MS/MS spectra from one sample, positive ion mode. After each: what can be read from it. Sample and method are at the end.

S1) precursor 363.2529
* 81.070 [36] C6H9+
* 90.977 [32]
* 95.085 [52] C7H11+
* 109.101 [57] C8H13+
* 119.086 [33] C9H11+
* 121.101 [36]
* 133.101 [34]
* 173.132 [34] C13H17+
* 261.185 [49] C17H25O2+
* 363.250 [100] precursor
Annotation?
The ion is C22H35O4+. RT = 10.7 min

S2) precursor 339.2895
* 81.070 [54] C6H9+
* 83.086 [34] C6H11+
* 95.085 [87] C7H11+
* 107.085 [46] C8H11+
* 109.101 [100] C8H13+
* 119.085 [32] C9H11+
* 121.101 [44]
* 123.117 [69] C9H15+
* 149.133 [39] C11H17+
* 321.278 [61] C21H37O2+ (loss of H2O)
Annotation?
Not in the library, but it fragments like FA 20:2 offset by +30.0106 = +CH2O. Formula C21H38O3, [M+H]+. The scaffold is a hypothesis. RT = 10.8 min

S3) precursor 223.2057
* 81.070 [10] C6H9+
* 85.101 [11] C6H13+
* 95.085 [18] C7H11+
* 107.085 [8] C8H11+
* 109.101 [26] C8H13+
* 113.096 [13] C7H13O+
* 121.101 [16]
* 167.143 [17] C11H19O+ (loss of C4H8)
* 205.195 [10] C15H25+ (loss of H2O)
* 223.205 [100] precursor
What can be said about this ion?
Ion C15H27O+, likely [M+H]+ of C15H26O; structure open. RT = 10.8 min

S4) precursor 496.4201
* 85.101 [29] C6H13+
* 89.060 [96]
* 97.101 [29] C7H13+
* 111.117 [20] C8H15+
* 113.132 [34] C8H17+
* 117.091 [100] C6H13O2+
* 133.086 [47]
* 171.174 [19] C11H23O+
* 229.217 [21]
* 283.176 [33] C12H27O7+
Annotation?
Ion C26H58NO7+, likely [M+NH4]+ of C26H54O7; structure open. Class: Organooxygen compounds. RT = 11.2 min.
Possible structures for C26H54O7 [M+NH4]+ (probability): 0.07 CCCCCCCCOCC(C)OCC(C)OCC(C)OCC(C)OCC(C)OCC(C)O (in silico); 0.04 3,6,9,12,15,18-Hexaoxadotriacontan-1-ol, CCCCCCCCCCCCCCOCCOCCOCCOCCOCCOCCO; 0.89 something else

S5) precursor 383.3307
* 81.070 [26] C6H9+
* 95.085 [38] C7H11+
* 109.101 [36] C8H13+
* 145.101 [21]
* 147.116 [20] C11H15+
* 157.101 [29] C12H13+
* 159.117 [27] C12H15+
* 175.112 [29] C12H15O+
* 365.320 [54] C27H41+ (loss of H2O)
* 383.331 [100] precursor
What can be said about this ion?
The ion is C27H43O+. Class: Steroids and steroid derivatives. RT = 11.6 min

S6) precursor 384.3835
* 81.070 [23] C6H9+
* 83.086 [39] C6H11+
* 95.085 [32] C7H11+
* 97.101 [36] C7H13+
* 109.101 [19] C8H13+
* 111.117 [19] C8H15+
* 135.117 [22] C10H15+
* 331.335 [25] C24H43+ (loss of 2 H2O + NH3)
* 349.346 [38] C24H45O+ (loss of H2O + NH3)
* 366.373 [100] C24H48NO+ (loss of H2O)
What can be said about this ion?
The ion is C24H50NO2+. Class: Fatty Acyls. RT = 11.7 min

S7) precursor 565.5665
* 121.101 [2]
* 167.106 [2]
* 281.295 [29] C18H37N2+
* 282.279 [100] C18H36NO+
* 299.305 [21] C18H39N2O+
* 309.326 [31] C20H41N2+
* 310.310 [98] C20H40NO+
* 327.336 [19] C20H43N2O+
* 565.566 [13] precursor
Annotation?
The ion is C36H73N2O2+. Class: Fatty Acyls. RT = 11.9 min

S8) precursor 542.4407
* 76.039 [100] C2H6NO2+
* 83.086 [10] C6H11+
* 109.101 [14] C8H13+
* 121.101 [19]
* 135.117 [14] C10H15+
* 191.179 [17] C14H23+
* 209.190 [19] C14H25O+
* 284.221 [78] C16H30NO3+
* 298.237 [14] C17H32NO3+
* 302.231 [19] C16H32NO4+
Which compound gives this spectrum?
The ion is C31H60NO6+. Class: Carboxylic acids and derivatives. RT = 12.2 min

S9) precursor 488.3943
* 109.101 [12] C8H13+
* 127.112 [40] C8H15O+
* 199.132 [3]
* 327.252 [100] C19H35O4+
Annotation?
The ion is C27H54NO6+. Class: Glycerolipids. RT = 12.4 min

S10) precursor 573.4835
* 76.039 [79] C2H6NO2+
* 95.085 [10] C7H11+
* 109.101 [14] C8H13+
* 121.101 [12]
* 135.117 [9] C10H15+
* 149.132 [9] C11H17+
* 205.195 [9] C15H25+
* 223.206 [10]
* 298.237 [100] C17H32NO3+
* 316.247 [35] C17H34NO4+
Which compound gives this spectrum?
The ion is C32H65N2O6+. Class: Carboxylic acids and derivatives. RT = 12.5 min

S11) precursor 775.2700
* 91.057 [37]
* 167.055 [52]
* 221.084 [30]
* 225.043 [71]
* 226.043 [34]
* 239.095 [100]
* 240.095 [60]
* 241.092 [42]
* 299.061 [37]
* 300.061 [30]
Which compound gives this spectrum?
Unknown. RT = 12.6 min

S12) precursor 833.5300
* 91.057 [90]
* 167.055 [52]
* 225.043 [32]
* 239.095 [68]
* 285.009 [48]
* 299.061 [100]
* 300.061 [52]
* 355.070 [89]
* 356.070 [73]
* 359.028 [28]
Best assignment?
No confident match or formula. RT = 12.7 min

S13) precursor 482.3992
* 81.070 [60] C6H9+
* 93.070 [17] C7H9+
* 95.085 [25] C7H11+
* 105.070 [11] C8H9+
* 107.085 [23] C8H11+
* 109.101 [16] C8H13+
* 121.101 [10]
* 138.091 [18] C8H12NO+
* 227.201 [33] C14H27O2+
* 482.398 [100] precursor
Best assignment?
The ion is C32H52NO2+. RT = 12.9 min

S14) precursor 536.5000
* 81.070 [3]
* 93.070 [3]
* 94.065 [8] C6H8N+
* 95.085 [3]
* 119.086 [3]
* 250.253 [6] C17H32N+
* 256.263 [4]
* 262.252 [100] C18H32N+
* 280.263 [13] C18H34NO+
* 518.492 [6] C34H64NO2+ (loss of H2O)
Best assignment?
Ion C34H66NO3+, likely [M+H]+ of C34H65NO3; structure open. RT = 13.0 min
